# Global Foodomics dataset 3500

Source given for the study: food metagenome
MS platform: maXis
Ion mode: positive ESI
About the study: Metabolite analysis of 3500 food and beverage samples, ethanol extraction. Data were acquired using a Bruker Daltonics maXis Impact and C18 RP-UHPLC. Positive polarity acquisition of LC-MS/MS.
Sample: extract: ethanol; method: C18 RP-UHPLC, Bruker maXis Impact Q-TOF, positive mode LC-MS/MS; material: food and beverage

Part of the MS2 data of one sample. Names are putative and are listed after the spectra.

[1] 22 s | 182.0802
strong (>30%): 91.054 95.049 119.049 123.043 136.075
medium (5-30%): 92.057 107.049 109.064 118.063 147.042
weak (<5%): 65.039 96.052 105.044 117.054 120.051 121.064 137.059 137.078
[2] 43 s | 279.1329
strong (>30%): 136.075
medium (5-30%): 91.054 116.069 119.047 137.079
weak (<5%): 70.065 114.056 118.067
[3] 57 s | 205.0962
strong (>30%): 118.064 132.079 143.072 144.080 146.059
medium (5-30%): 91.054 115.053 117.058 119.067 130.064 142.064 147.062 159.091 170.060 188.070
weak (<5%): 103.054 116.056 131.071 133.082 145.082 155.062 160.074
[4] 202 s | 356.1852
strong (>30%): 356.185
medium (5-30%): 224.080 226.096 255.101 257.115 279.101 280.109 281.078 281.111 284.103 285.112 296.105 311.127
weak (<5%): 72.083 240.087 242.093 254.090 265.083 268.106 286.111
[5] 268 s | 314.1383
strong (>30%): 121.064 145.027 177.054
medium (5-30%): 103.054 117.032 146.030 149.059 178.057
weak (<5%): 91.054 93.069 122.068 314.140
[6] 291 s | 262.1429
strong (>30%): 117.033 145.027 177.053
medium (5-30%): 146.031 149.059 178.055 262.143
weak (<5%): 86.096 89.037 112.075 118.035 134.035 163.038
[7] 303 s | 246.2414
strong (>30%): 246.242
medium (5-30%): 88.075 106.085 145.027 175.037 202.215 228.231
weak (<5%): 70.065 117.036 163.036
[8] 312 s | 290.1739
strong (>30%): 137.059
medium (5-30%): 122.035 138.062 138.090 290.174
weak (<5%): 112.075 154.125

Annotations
1 (182.0802): Losses: CH2O2 (formic acid (or H2O + CO)) to 136.075, C2H5NO2 (glycine) to 107.049. Characteristic ions: 136.075 tyrosine immonium, 107.049 hydroxybenzyl, 91.054 benzyl/tropylium. [M+H]+ of Tyrosine (C9H11NO3); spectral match. NC(Cc1ccc(O)cc1)C(=O)O
2 (279.1329): Putatively tyrosyl-proline (C14H18N2O4, [M+H]+): NC(Cc1ccc(O)cc1)C(=O)N1CCCC1C(=O)O
3 (205.0962): Fragments: 146.059 C9H8NO+, 118.064 C8H8N+. Neutral formula C11H12N2O2 ([M+H]+); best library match Tryptophan, SMILES NC(Cc1c[nH]c2ccccc12)C(=O)O.
4 (356.1852): The ion is C21H26NO4+.
5 (314.1383): Main product ions: 177.054 C10H9O3+, 149.059 C9H9O2+, 145.027 C9H5O2+, 121.064 C8H9O+, 117.032 C8H5O+, 103.054 C8H7+. Putatively feruloyltyramine (C18H19NO4, [M+H]+): C(=CC(=O)NCCc1ccc(O)cc1)c1ccc(O)c(OC)c1
6 (262.1429): Assigned ions: 177.053 C10H9O3+, 145.027 C9H5O2+. The ion is C15H20NO3+. (p = 1.00)
7 (246.2414): Fragment formulas: 228.231 C14H30NO+, 202.215 C12H28NO+. The ion is C14H32NO2+. (p = 1.00)
8 (290.1739): The ion is C17H24NO3+.
